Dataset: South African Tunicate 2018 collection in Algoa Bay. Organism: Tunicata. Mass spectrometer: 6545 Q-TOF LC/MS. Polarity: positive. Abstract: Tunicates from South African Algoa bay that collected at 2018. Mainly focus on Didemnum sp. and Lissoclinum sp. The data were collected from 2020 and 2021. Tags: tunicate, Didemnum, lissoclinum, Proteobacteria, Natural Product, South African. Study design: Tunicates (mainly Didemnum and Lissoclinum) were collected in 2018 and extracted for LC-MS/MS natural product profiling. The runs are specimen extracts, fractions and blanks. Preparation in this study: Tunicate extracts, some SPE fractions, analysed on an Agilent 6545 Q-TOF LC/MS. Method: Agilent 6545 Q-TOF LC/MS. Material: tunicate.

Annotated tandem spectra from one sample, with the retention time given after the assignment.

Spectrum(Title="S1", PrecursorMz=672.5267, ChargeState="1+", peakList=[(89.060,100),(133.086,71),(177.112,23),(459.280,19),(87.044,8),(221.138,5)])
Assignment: C34H74NO11+; most likely C34H70O11 as [M+NH4]+. No structure assigned. Likely class: Organooxygen compounds. Retention time: 6.48 min.
Peaks: 459.280: C20H43O11+ | 221.138: C10H21O5+ | 177.112: C8H17O4+ | 133.086: C6H13O3+ | 89.060: C4H9O2+ | 87.044: C4H7O2+
Possible structures for C34H70O11 [M+NH4]+ (probability): CCCCCCCCCCCCCCOCCOCCOCCOCCOCCOCCOCCOCCOCCOCCO, p=28% | CCCCCCCCCCCCC(C)OCCOCCOCCOCCOCCOCCOCCOCCOCCOCCO (in silico), p=5% | none of these, p=67%

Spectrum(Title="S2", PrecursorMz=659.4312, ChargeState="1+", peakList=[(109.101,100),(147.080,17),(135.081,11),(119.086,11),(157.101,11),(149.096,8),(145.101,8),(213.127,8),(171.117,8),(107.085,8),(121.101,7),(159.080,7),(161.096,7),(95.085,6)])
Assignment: Neutral formula C42H58O6 ([M+H]+); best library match Fucoxanthin, SMILES C(=C=C1C(C)(C)CC(OC(C)=O)CC1(C)O)C(C)=CC=CC(C)=CC=CC=C(C)C=CC=C(C)C(=O)CC12OC1(C)CC(O)CC2(C)C. Compound class: Lipids and lipid-like molecules / Prenol lipids. Retention time: 6.94 min.
Peaks: 213.127: C15H17O+ | 171.117: C13H15+ | 161.096: C11H13O+ | 159.080: C11H11O+ | 157.101: C12H13+ | 149.096: C10H13O+ | 147.080: C10H11O+ | 145.101: C11H13+ | 135.081: C9H11O+ | 121.101: C9H13+ | 119.086: C9H11+ | 109.101: C8H13+ | 107.085: C8H11+ | 95.085: C7H11+

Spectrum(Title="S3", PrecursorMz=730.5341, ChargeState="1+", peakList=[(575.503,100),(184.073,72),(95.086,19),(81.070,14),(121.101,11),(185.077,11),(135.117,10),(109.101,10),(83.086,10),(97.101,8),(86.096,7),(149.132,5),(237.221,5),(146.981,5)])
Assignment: Ion formula probably C40H77NO8P+. Retention time: 9.33 min.
Peaks: 575.503: C37H67O4+ | 237.221: C16H29O+ | 149.132: C11H17+ | 135.117: C10H15+ | 121.101: C9H13+ | 109.101: C8H13+ | 97.101: C7H13+ | 95.086: C7H11+ | 86.096: C5H12N+ | 83.086: C6H11+ | 81.070: C6H9+

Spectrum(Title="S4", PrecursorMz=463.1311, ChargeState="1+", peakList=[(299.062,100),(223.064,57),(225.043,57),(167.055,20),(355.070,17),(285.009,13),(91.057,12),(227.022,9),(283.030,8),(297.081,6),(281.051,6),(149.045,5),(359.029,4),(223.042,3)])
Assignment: The ion is C23H22F3N2O3S+. Retention time: 6.43 min.
Peaks: 359.029: C17H9F2N2O3S+ | 299.062: C16H9F2N2O2+ | 297.081: C20H10FN2+ | 91.057: C4H11S+

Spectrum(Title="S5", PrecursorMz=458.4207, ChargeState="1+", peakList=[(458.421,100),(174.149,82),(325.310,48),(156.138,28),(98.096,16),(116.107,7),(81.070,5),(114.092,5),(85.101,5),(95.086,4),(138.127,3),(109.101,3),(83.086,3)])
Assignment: C27H56NO4+; most likely C27H55NO4 as [M+H]+. No structure assigned. Likely class: Fatty Acyls. Retention time: 6.65 min.
Peaks: 458.421: precursor | 325.310: C21H41O2+ | 174.149: C9H20NO2+ | 156.138: C9H18NO+ | 116.107: C6H14NO+ | 114.092: C6H12NO+ | 98.096: C6H12N+ | 95.086: C7H11+ | 85.101: C6H13+ | 81.070: C6H9+
Possible structures for C27H55NO4 [M+H]+ (probability): CCCCCCCCCCCCCCCCCC(=O)OC(C)CN(CC(C)O)CC(C)O (in silico), p=10% | none of these, p=90%

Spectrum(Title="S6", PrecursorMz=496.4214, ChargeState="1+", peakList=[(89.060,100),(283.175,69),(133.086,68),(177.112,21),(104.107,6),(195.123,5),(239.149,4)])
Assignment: C26H58NO7+; most likely C26H54O7 as [M+NH4]+. No structure assigned. Likely class: Organooxygen compounds. Retention time: 6.76 min.
Peaks: 283.175: C12H27O7+ | 239.149: C10H23O6+ | 195.123: C8H19O5+
Possible structures for C26H54O7 [M+NH4]+ (probability): 3,6,9,12,15,18-Hexaoxadotriacontan-1-ol, CCCCCCCCCCCCCCOCCOCCOCCOCCOCCOCCO, p=30% | CCCCCCCCCCCCC(C)OCCOCCOCCOCCOCCOCCO (in silico), p=7% | none of these, p=63%

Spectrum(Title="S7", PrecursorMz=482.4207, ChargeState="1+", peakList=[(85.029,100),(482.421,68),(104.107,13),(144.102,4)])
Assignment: CAR 22:1, C29H55NO4, [M+H]+; acylcarnitine by its class-specific fragments. Double-bond position and branching are not determined. Retention time: 7.10 min.
Peaks: 482.421: precursor | 144.102: C7H14NO2+ | 104.107: C5H14NO+ | 85.029: C4H5O2+

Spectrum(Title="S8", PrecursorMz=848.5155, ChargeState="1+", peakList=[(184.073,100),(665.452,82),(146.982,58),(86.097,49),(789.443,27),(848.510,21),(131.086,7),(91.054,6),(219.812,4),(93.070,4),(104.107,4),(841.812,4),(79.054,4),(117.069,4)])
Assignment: The ion is C48H76NNaO8P+. Likely class: Glycerophospholipids. Retention time: 8.79 min.
Peaks: 789.443: C45H67NaO8P+ | 146.982: C2H5NaO4P+ | 131.086: C10H11+ | 104.107: C5H14NO+ | 93.070: C7H9+ | 91.054: C7H7+ | 86.097: C5H12N+

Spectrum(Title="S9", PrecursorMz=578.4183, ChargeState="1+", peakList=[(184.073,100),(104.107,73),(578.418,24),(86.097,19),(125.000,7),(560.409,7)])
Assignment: Lipid: LPC 22:1 (C30H60NO7P, [M+H]+). The chain is known only by its carbons and double bonds. Retention time: 6.52 min.
Peaks: 578.418: precursor | 560.409: C30H59NO6P+ | 125.000: C2H6O4P+ | 104.107: C5H14NO+ | 86.097: C5H12N+

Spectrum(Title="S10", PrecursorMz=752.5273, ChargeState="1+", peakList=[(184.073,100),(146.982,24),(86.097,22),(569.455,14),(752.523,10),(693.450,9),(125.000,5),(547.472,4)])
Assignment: Lipid PC 34:5 (C42H74NO8P, [M+H]+); chains and positions are not fixed. Retention time: 7.16 min.
Peaks: 752.523: precursor | 693.450: C39H66O8P+ | 547.472: C35H63O4+ | 125.000: C2H6O4P+ | 86.097: C5H12N+

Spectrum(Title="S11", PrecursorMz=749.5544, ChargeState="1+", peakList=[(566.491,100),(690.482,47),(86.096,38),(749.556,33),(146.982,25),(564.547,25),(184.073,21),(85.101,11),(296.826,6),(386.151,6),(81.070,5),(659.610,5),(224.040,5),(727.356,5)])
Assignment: C41H79N2NaO6P+; most likely C41H79N2O6P as [M+Na]+. No structure assigned. Likely class: Sphingolipids. Retention time: 7.18 min.
Peaks: 749.556: precursor | 690.482: C38H70NNaO6P+ | 146.982: C2H5NaO4P+ | 86.096: C5H12N+ | 85.101: C6H13+ | 81.070: C6H9+

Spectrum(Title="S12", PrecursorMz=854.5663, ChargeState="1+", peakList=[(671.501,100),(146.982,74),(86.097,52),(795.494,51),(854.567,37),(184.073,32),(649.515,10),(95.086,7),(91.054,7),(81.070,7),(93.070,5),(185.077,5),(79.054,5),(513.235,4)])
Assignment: C48H82NNaO8P+; most likely C48H82NO8P as [M+Na]+. No structure assigned. Likely class: Glycerophospholipids. Retention time: 9.16 min.
Peaks: 854.567: precursor | 795.494: C45H73NaO8P+ | 146.982: C2H5NaO4P+ | 95.086: C7H11+ | 93.070: C7H9+ | 91.054: C7H7+ | 86.097: C5H12N+ | 81.070: C6H9+ | 79.054: C6H7+

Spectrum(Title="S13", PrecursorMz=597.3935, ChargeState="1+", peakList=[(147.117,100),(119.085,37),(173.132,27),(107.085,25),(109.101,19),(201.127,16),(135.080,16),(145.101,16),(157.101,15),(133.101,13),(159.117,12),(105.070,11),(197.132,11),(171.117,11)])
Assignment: The ion is C40H53O4+. Likely class: Prenol lipids. Retention time: 8.09 min.
Peaks: 201.127: C14H17O+ | 197.132: C15H17+ | 173.132: C13H17+ | 171.117: C13H15+ | 159.117: C12H15+ | 157.101: C12H13+ | 147.117: C11H15+ | 145.101: C11H13+ | 135.080: C9H11O+ | 133.101: C10H13+ | 119.085: C9H11+ | 109.101: C8H13+ | 107.085: C8H11+ | 105.070: C8H9+

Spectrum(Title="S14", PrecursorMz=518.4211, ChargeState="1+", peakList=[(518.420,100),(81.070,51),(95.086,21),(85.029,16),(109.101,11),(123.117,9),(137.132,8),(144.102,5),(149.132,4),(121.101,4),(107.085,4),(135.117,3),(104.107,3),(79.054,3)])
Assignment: The ion is C32H56NO4+. Retention time: 6.32 min.
Peaks: 518.420: precursor | 149.132: C11H17+ | 144.102: C7H14NO2+ | 137.132: C10H17+ | 135.117: C10H15+ | 123.117: C9H15+ | 121.101: C9H13+ | 109.101: C8H13+ | 107.085: C8H11+ | 104.107: C5H14NO+ | 95.086: C7H11+ | 85.029: C4H5O2+ | 81.070: C6H9+ | 79.054: C6H7+

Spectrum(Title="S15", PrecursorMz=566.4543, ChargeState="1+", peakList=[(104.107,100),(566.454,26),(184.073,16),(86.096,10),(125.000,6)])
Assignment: The ion is C30H65NO6P+. Likely class: Glycerophospholipids. Retention time: 8.02 min.
Peaks: 566.454: precursor | 125.000: C2H6O4P+ | 104.107: C5H14NO+ | 86.096: C5H12N+

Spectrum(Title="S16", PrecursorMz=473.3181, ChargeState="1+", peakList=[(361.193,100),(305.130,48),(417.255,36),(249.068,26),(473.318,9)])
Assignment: C29H46O3P+; most likely C29H45O3P as [M+H]+. No structure assigned. Likely class: Benzene and substituted derivatives. Retention time: 9.06 min.
Peaks: 473.318: precursor | 417.255: C25H38O3P+ | 361.193: C21H30O3P+ | 305.130: C17H22O3P+ | 249.068: C13H14O3P+
Possible structures for C29H45O3P [M+H]+ (probability): CC(C)(C)c1ccc(OP(C)(=O)Oc2ccc(C(C)(C)C)cc2C(C)(C)C)c(C(C)(C)C)c1, p=25% | bis(2,4-ditert-butylphenyl) methyl phosphite, COP(Oc1ccc(C(C)(C)C)cc1C(C)(C)C)Oc1ccc(C(C)(C)C)cc1C(C)(C)C, p=14% | Cc1cc(C(C)(C)C)c(OP(O)Oc2ccc(C(C)(C)C)cc2C(C)(C)C)c(C(C)(C)C)c1, p=11% | none of these, p=50%

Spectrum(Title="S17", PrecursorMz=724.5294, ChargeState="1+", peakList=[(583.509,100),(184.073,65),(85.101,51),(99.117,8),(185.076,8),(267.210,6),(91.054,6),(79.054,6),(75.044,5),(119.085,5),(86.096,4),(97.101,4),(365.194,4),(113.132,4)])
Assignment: The ion is C41H75NO7P+. Likely class: Glycerophospholipids. Retention time: 7.99 min.
Peaks: 583.509: C39H67O3+ | 119.085: C9H11+ | 113.132: C8H17+ | 99.117: C7H15+ | 97.101: C7H13+ | 91.054: C7H7+ | 86.096: C5H12N+ | 85.101: C6H13+ | 79.054: C6H7+ | 75.044: C3H7O2+

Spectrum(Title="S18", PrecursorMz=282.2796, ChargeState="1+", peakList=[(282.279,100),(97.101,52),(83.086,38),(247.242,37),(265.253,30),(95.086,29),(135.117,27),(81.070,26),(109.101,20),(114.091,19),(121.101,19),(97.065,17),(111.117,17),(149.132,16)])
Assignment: Lipid FA 18:1 amide (C18H35NO, [M+H]+), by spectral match. Belongs to fatty acid amide. Retention time: 6.79 min.
Peaks: 282.279: precursor | 265.253: C18H33O+ | 247.242: C18H31+ | 149.132: C11H17+ | 135.117: C10H15+ | 121.101: C9H13+ | 114.091: C6H12NO+ | 111.117: C8H15+ | 109.101: C8H13+ | 97.101: C7H13+ | 97.065: C6H9O+ | 95.086: C7H11+ | 83.086: C6H11+ | 81.070: C6H9+

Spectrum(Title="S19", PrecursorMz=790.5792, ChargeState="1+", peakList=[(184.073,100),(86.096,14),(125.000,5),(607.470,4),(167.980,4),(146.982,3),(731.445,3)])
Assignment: Lipid PC O-38:7 (C46H80NO7P, [M+H]+); chains and positions are not fixed. Retention time: 7.88 min.
Peaks: 125.000: C2H6O4P+ | 86.096: C5H12N+

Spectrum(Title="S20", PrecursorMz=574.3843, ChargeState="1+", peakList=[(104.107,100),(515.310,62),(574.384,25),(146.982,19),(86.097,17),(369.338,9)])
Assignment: C28H58NNaO7P+; most likely C28H58NO7P as [M+Na]+. No structure assigned. Likely class: Glycerophospholipids. Retention time: 6.39 min.
Peaks: 574.384: precursor | 515.310: C25H49NaO7P+ | 369.338: C23H45O3+ | 146.982: C2H5NaO4P+ | 104.107: C5H14NO+ | 86.097: C5H12N+

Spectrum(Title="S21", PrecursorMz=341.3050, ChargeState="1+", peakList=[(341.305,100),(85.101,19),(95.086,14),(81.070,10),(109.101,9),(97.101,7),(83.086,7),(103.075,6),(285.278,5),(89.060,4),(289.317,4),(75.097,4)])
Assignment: The ion is C21H41O3+. Likely class: Glycerolipids. Retention time: 7.91 min.
Peaks: 341.305: precursor | 285.278: C18H37O2+ | 109.101: C8H13+ | 103.075: C5H11O2+ | 97.101: C7H13+ | 95.086: C7H11+ | 85.101: C6H13+ | 83.086: C6H11+ | 81.070: C6H9+

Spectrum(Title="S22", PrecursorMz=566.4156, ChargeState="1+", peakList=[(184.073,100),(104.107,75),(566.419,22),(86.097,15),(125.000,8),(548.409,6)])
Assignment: [M+H]+ of LPC 21:0, C29H60NO7P (rule-based lipid annotation). The spectrum gives chain length, not branching or attachment site. Retention time: 6.95 min.
Peaks: 566.419: precursor | 548.409: C29H59NO6P+ | 125.000: C2H6O4P+ | 104.107: C5H14NO+ | 86.097: C5H12N+

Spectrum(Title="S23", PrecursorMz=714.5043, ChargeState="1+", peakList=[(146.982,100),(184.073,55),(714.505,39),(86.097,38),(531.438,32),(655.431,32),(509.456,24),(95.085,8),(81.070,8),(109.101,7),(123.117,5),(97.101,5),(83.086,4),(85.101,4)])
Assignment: C37H74NNaO8P+; most likely C37H74NO8P as [M+Na]+. No structure assigned. Likely class: Glycerophospholipids. Retention time: 7.42 min.
Peaks: 714.505: precursor | 655.431: C34H65NaO8P+ | 146.982: C2H5NaO4P+ | 123.117: C9H15+ | 109.101: C8H13+ | 97.101: C7H13+ | 95.085: C7H11+ | 86.097: C5H12N+ | 83.086: C6H11+ | 81.070: C6H9+

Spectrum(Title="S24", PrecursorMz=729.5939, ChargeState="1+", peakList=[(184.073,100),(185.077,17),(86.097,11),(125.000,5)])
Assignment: Lipid: SM 36:2;O2 (C41H81N2O6P, [M+H]+). Sum composition; the individual chains are not resolved. Retention time: 9.09 min.
Peaks: 125.000: C2H6O4P+ | 86.097: C5H12N+

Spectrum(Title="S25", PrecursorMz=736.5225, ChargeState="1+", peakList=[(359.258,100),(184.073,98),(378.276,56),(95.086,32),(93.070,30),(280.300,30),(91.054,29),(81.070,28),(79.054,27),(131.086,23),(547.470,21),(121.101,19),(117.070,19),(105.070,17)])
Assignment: The ion is C42H75NO7P+. Likely class: Glycerophospholipids. Retention time: 8.48 min.
Peaks: 547.470: C35H63O4+ | 378.276: C19H41NO4P+ | 359.258: C23H35O3+ | 280.300: C19H38N+ | 131.086: C10H11+ | 121.101: C9H13+ | 117.070: C9H9+ | 105.070: C8H9+ | 95.086: C7H11+ | 93.070: C7H9+ | 91.054: C7H7+ | 81.070: C6H9+ | 79.054: C6H7+

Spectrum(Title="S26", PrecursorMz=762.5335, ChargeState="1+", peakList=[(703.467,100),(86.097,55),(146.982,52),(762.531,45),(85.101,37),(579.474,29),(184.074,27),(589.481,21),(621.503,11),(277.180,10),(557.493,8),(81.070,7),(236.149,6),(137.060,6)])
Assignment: DGTS or DGTA betaine lipid; DGTS 37:10; C47H71NO7; [M+H]+. Only the total of carbons and double bonds is known. Retention time: 8.50 min.
Peaks: 762.531: precursor | 621.503: C45H65O+ | 589.481: C37H65O5+ | 579.474: C39H63O3+ | 557.493: C37H65O3+ | 277.180: C17H25O3+ | 236.149: C10H22NO5+ | 137.060: C8H9O2+ | 85.101: C6H13+ | 81.070: C6H9+

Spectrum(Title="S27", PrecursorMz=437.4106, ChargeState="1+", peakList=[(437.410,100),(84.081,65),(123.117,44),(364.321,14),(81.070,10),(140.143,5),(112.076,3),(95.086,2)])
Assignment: C27H53N2O2+; most likely C27H52N2O2 as [M+H]+. No structure assigned. Retention time: 6.40 min.
Peaks: 437.410: precursor | 364.321: C23H42NO2+ | 140.143: C9H18N+ | 123.117: C9H15+ | 84.081: C5H10N+ | 81.070: C6H9+
Possible structures for C27H52N2O2 [M+H]+ (probability): CCCCCCCCCCCCCCCCC(=O)C(=O)NC1CC(C)(C)NC(C)(C)C1 (in silico), p=13% | CCCCCCC(O)CC=CCCCCCCCC(=O)NC1CC(C)(C)NC(C)(C)C1 (in silico), p=7% | none of these, p=80%

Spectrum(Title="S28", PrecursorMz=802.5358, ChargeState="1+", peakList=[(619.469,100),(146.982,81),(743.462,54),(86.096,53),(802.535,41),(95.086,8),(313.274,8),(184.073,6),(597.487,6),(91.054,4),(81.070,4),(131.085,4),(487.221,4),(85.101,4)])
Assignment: C44H78NNaO8P+; most likely C44H78NO8P as [M+Na]+. No structure assigned. Likely class: Glycerophospholipids. Retention time: 7.80 min.
Peaks: 802.535: precursor | 743.462: C41H69NaO8P+ | 313.274: C19H37O3+ | 146.982: C2H5NaO4P+ | 95.086: C7H11+ | 91.054: C7H7+ | 86.096: C5H12N+ | 81.070: C6H9+
